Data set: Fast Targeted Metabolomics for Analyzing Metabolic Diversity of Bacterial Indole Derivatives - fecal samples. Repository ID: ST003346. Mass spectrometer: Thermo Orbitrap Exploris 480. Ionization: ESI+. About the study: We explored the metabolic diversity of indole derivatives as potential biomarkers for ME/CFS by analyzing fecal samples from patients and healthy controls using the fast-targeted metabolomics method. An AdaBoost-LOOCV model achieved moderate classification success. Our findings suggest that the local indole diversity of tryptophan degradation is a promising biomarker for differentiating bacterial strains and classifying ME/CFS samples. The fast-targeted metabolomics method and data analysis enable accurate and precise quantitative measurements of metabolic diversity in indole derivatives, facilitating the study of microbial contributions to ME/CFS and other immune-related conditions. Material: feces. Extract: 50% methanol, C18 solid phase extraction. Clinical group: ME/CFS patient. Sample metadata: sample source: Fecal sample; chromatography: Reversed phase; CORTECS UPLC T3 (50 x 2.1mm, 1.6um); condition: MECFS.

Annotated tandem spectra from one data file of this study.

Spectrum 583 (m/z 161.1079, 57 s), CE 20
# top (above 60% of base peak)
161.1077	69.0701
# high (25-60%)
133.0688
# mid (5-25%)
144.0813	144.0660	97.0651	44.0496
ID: Likely formula C10H12N2 ([M+H]+, ion C10H13N2+). Estimated probability 0.97.
Fragment ions: 44.0496: C2H6N+; 69.0701: C5H9+ loss of C5H4N2; 144.0813: C10H10N+ loss of NH3; 161.1077: C10H13N2+ (precursor)
Chance of each structure for C10H12N2 [M+H]+: tolazoline, c1ccc(CC2=NCCN2)cc1, p=0.16; Tryptamine, NCCc1c[nH]c2ccccc12, p=0.03; something else, p=0.81

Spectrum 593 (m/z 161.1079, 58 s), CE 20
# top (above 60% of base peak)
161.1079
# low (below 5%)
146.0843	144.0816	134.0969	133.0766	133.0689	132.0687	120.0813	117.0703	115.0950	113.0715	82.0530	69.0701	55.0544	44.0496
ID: Likely formula C10H12N2 ([M+H]+, ion C10H13N2+). Estimated probability 0.70.
Fragment ions: 44.0496: C2H6N+; 55.0544: C4H7+; 69.0701: C5H9+ loss of C5H4N2; 117.0703: C9H9+ loss of CH4N2; 120.0813: C8H10N+ loss of C2H3N; 132.0687: C8H8N2+•; 133.0766: C8H9N2+ loss of C2H4; 134.0969: C9H12N+ loss of HCN; 144.0816: C10H10N+ loss of NH3; 146.0843: C9H10N2+•; 161.1079: C10H13N2+ (precursor)

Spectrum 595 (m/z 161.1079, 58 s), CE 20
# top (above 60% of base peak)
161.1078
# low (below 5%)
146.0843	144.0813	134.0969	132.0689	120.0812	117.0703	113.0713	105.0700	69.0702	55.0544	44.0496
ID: Likely formula C10H12N2 ([M+H]+, ion C10H13N2+). Estimated probability 0.86.
Fragment ions: 44.0496: C2H6N+; 55.0544: C4H7+; 69.0702: C5H9+ loss of C5H4N2; 105.0700: C8H9+ loss of C2H4N2; 117.0703: C9H9+ loss of CH4N2; 120.0812: C8H10N+ loss of C2H3N; 132.0689: C8H8N2+•; 134.0969: C9H12N+ loss of HCN; 144.0813: C10H10N+ loss of NH3; 146.0843: C9H10N2+•; 161.1078: C10H13N2+ (precursor)

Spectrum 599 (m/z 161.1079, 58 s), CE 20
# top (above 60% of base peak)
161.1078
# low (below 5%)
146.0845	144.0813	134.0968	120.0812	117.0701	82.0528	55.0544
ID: Likely formula C10H12N2 ([M+H]+, ion C10H13N2+). Estimated probability 0.85.
Fragment ions: 55.0544: C4H7+; 117.0701: C9H9+ loss of CH4N2; 120.0812: C8H10N+ loss of C2H3N; 134.0968: C9H12N+ loss of HCN; 144.0813: C10H10N+ loss of NH3; 146.0845: C9H10N2+•; 161.1078: C10H13N2+ (precursor)

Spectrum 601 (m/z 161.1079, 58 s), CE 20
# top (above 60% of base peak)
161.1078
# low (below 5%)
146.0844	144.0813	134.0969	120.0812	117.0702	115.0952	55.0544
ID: Likely formula C10H12N2 ([M+H]+, ion C10H13N2+). Estimated probability 0.87.
Fragment ions: 55.0544: C4H7+; 117.0702: C9H9+ loss of CH4N2; 120.0812: C8H10N+ loss of C2H3N; 134.0969: C9H12N+ loss of HCN; 144.0813: C10H10N+ loss of NH3; 146.0844: C9H10N2+•; 161.1078: C10H13N2+ (precursor)

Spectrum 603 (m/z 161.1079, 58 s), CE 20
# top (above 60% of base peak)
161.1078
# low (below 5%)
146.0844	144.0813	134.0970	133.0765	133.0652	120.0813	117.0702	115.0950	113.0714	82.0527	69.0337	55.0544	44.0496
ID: Likely formula C10H12N2 ([M+H]+, ion C10H13N2+). Estimated probability 0.87.
Fragment ions: 44.0496: C2H6N+; 55.0544: C4H7+; 117.0702: C9H9+ loss of CH4N2; 120.0813: C8H10N+ loss of C2H3N; 133.0765: C8H9N2+ loss of C2H4; 134.0970: C9H12N+ loss of HCN; 144.0813: C10H10N+ loss of NH3; 146.0844: C9H10N2+•; 161.1078: C10H13N2+ (precursor)

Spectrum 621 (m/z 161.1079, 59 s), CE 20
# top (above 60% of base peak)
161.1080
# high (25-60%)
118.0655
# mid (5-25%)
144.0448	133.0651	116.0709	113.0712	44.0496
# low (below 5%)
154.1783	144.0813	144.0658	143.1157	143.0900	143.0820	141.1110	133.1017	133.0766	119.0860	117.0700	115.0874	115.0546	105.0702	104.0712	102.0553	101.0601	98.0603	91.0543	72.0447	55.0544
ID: Likely formula C10H12N2 ([M+H]+, ion C10H13N2+). Estimated probability 0.96.
Fragment ions: 44.0496: C2H6N+; 105.0702: C8H9+ loss of C2H4N2; 118.0655: C8H8N+ loss of C2H5N; 133.0766: C8H9N2+ loss of C2H4; 144.0813: C10H10N+ loss of NH3; 161.1080: C10H13N2+ (precursor)

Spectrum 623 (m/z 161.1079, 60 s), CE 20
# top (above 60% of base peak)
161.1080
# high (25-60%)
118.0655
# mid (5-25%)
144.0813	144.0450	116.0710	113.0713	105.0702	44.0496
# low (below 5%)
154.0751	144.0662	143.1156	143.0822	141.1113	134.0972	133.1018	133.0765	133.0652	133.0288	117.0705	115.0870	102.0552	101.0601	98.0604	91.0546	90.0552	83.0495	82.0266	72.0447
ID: Likely formula C10H12N2 ([M+H]+, ion C10H13N2+). Estimated probability 0.96.
Fragment ions: 44.0496: C2H6N+; 105.0702: C8H9+ loss of C2H4N2; 117.0705: C9H9+ loss of CH4N2; 118.0655: C8H8N+ loss of C2H5N; 133.0765: C8H9N2+ loss of C2H4; 144.0813: C10H10N+ loss of NH3; 161.1080: C10H13N2+ (precursor)

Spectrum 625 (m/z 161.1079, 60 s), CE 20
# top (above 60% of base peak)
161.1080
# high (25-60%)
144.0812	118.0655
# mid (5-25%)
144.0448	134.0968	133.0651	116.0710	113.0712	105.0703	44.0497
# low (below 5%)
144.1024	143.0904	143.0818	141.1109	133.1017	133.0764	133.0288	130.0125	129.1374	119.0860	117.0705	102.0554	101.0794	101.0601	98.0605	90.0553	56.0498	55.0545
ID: Likely formula C10H12N2 ([M+H]+, ion C10H13N2+). Estimated probability 0.94.
Fragment ions: 44.0497: C2H6N+; 105.0703: C8H9+ loss of C2H4N2; 117.0705: C9H9+ loss of CH4N2; 118.0655: C8H8N+ loss of C2H5N; 119.0860: C9H11+ loss of CH2N2; 133.0764: C8H9N2+ loss of C2H4; 134.0968: C9H12N+ loss of HCN; 144.0812: C10H10N+ loss of NH3; 161.1080: C10H13N2+ (precursor)

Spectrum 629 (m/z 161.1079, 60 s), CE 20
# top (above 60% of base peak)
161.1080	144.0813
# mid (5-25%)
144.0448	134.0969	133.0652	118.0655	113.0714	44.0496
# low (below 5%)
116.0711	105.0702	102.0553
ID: Likely formula C10H12N2 ([M+H]+, ion C10H13N2+). Estimated probability 0.85.
Fragment ions: 44.0496: C2H6N+; 105.0702: C8H9+ loss of C2H4N2; 118.0655: C8H8N+ loss of C2H5N; 134.0969: C9H12N+ loss of HCN; 144.0813: C10H10N+ loss of NH3; 161.1080: C10H13N2+ (precursor)

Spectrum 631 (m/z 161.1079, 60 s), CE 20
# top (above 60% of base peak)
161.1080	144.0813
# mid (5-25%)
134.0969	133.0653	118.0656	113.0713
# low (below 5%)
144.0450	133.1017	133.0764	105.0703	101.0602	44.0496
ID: Likely formula C10H12N2 ([M+H]+, ion C10H13N2+). Estimated probability 0.85.
Fragment ions: 44.0496: C2H6N+; 118.0656: C8H8N+ loss of C2H5N; 134.0969: C9H12N+ loss of HCN; 144.0813: C10H10N+ loss of NH3; 161.1080: C10H13N2+ (precursor)

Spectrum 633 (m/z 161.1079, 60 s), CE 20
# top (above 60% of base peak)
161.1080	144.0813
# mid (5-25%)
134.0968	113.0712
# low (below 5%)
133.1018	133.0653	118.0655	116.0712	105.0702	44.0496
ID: Likely formula C10H12N2 ([M+H]+, ion C10H13N2+). Estimated probability 0.86.
Fragment ions: 44.0496: C2H6N+; 105.0702: C8H9+ loss of C2H4N2; 118.0655: C8H8N+ loss of C2H5N; 134.0968: C9H12N+ loss of HCN; 144.0813: C10H10N+ loss of NH3; 161.1080: C10H13N2+ (precursor)
